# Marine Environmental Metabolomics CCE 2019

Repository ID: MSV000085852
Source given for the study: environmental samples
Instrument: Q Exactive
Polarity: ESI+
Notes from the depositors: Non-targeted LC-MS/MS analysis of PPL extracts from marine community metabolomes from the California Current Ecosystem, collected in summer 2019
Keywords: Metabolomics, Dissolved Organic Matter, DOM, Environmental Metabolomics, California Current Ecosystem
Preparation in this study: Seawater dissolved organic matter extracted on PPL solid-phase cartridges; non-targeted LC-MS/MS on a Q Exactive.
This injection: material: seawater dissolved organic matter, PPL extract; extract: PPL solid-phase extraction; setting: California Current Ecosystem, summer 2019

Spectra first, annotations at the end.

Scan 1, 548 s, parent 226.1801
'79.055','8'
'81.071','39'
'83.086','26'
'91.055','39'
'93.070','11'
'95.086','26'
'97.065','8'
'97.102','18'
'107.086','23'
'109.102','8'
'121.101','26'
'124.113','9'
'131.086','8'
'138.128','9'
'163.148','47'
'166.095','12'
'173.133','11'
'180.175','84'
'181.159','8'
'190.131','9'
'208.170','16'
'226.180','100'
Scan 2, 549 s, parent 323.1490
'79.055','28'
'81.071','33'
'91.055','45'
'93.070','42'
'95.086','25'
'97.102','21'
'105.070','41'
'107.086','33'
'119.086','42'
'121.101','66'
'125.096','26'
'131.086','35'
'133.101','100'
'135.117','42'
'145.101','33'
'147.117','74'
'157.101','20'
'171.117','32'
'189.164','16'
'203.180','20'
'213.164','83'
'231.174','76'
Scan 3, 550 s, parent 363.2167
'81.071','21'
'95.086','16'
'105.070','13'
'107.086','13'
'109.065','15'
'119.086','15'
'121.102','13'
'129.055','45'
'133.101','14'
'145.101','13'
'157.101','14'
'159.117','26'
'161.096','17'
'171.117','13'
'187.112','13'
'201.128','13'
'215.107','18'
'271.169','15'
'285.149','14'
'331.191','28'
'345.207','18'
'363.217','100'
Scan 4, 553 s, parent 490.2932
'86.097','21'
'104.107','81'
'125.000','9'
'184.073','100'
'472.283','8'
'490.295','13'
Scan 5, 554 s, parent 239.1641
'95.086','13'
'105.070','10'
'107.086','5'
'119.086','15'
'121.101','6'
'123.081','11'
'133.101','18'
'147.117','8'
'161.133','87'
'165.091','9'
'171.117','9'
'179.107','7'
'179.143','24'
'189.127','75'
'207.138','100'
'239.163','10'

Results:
1 (226.1801): The ion is C13H24NO2+.
Chance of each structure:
  0.07 13-amino-13-oxotridecanoic acid, NC(=O)CCCCCCCCCCCC(=O)O as [M+H-H2O]+ (in silico)
  0.04 12-cyanododecanoic acid, N#CCCCCCCCCCCCC(=O)O as [M+H]+
  0.89 something else
Peak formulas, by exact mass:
  m/z 226.180 precursor
  m/z 208.170 C13H22NO+ (H2O lost)
  m/z 181.159 C12H21O+ (CH3NO lost)
  m/z 180.175 C12H22N+ (CH2O2 lost)
  m/z 173.133 C13H17+ (2 H2O + NH3 lost)
  m/z 163.148 C12H19+ (CH5NO2 lost)
  m/z 138.128 C9H16N+ (C4H8O2 lost)
  m/z 131.086 C10H11+ (C3H13NO2 lost)
  m/z 124.113 C8H14N+ (C5H10O2 lost)
  m/z 121.101 C9H13+ (C4H11NO2 lost)
  m/z 109.102 C8H13+ (C5H11NO2 lost)
  m/z 107.086 C8H11+ (C5H13NO2 lost)
  m/z 97.102 C7H13+ (C6H11NO2 lost)
  m/z 97.065 C6H9O+ (C7H15NO lost)
  m/z 95.086 C7H11+ (C6H13NO2 lost)
  m/z 93.070 C7H9+ (C6H15NO2 lost)
  m/z 91.055 C7H7+ (C6H17NO2 lost)
  m/z 83.086 C6H11+ (C7H13NO2 lost)
  m/z 81.071 C6H9+ (C7H15NO2 lost)
  m/z 79.055 C6H7+ (C7H17NO2 lost)
2 (323.1490): C17H23O6+; most likely C17H22O6 as [M+H]+. No structure assigned. This ion alone may not settle the call.
Peak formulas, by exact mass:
  m/z 189.164 C14H21+ (C3H2O6 lost)
  m/z 171.117 C13H15+ (C4H8O6 lost)
  m/z 157.101 C12H13+ (C5H10O6 lost)
  m/z 147.117 C11H15+ (C6H8O6 lost)
  m/z 135.117 C10H15+ (C7H8O6 lost)
  m/z 133.101 C10H13+ (C7H10O6 lost)
  m/z 131.086 C10H11+ (C7H12O6 lost)
  m/z 125.096 C8H13O+ (C9H10O5 lost)
  m/z 121.101 C9H13+
  m/z 119.086 C9H11+
  m/z 107.086 C8H11+
  m/z 105.070 C8H9+
  m/z 97.102 C7H13+
  m/z 95.086 C7H11+
  m/z 93.070 C7H9+
  m/z 91.055 C7H7+
  m/z 81.071 C6H9+
  m/z 79.055 C6H7+
3 (363.2167): C21H31O5+; most likely C21H30O5 as [M+H]+. No structure assigned.
Peak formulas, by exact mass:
  m/z 363.217 precursor
  m/z 345.207 C21H29O4+ (H2O lost)
  m/z 331.191 C20H27O4+ (CH4O lost)
  m/z 285.149 C18H21O3+ (C3H10O2 lost)
  m/z 271.169 C18H23O2+ (C3H8O3 lost)
  m/z 215.107 C14H15O2+ (C7H16O3 lost)
  m/z 201.128 C14H17O+ (C7H14O4 lost)
  m/z 187.112 C13H15O+ (C8H16O4 lost)
  m/z 171.117 C13H15+ (C8H16O5 lost)
  m/z 161.096 C11H13O+
  m/z 159.117 C12H15+
  m/z 157.101 C12H13+
  m/z 133.101 C10H13+
  m/z 129.055 C6H9O3+
  m/z 121.102 C9H13+
  m/z 119.086 C9H11+
  m/z 109.065 C7H9O+
  m/z 107.086 C8H11+
  m/z 105.070 C8H9+
  m/z 95.086 C7H11+
  m/z 81.071 C6H9+
4 (490.2932): lysophosphatidylcholine; LPC 16:3; C24H44NO7P; [M+H]+.
Peak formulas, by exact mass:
  m/z 490.295 precursor
  m/z 472.283 C24H43NO6P+ (H2O lost)
  m/z 184.073 C5H15NO4P+
  m/z 125.000 C2H6O4P+
  m/z 104.107 C5H14NO+
  m/z 86.097 C5H12N+
5 (239.1641): C14H23O3+; most likely C14H22O3 as [M+H]+. No structure assigned.
Peak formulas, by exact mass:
  m/z 239.163 precursor
  m/z 207.138 C13H19O2+ (CH4O lost)
  m/z 189.127 C13H17O+ (CH6O2 lost)
  m/z 179.143 C12H19O+ (C2H4O2 lost)
  m/z 179.107 C11H15O2+ (C3H8O lost)
  m/z 171.117 C13H15+ (CH8O3 lost)
  m/z 165.091 C10H13O2+ (C4H10O lost)
  m/z 161.133 C12H17+ (C2H6O3 lost)
  m/z 147.117 C11H15+ (C3H8O3 lost)
  m/z 133.101 C10H13+ (C4H10O3 lost)
  m/z 123.081 C8H11O+ (C6H12O2 lost)
  m/z 121.101 C9H13+ (C5H10O3 lost)
  m/z 119.086 C9H11+ (C5H12O3 lost)
  m/z 107.086 C8H11+ (C6H12O3 lost)
  m/z 105.070 C8H9+ (C6H14O3 lost)
  m/z 95.086 C7H11+ (C7H12O3 lost)
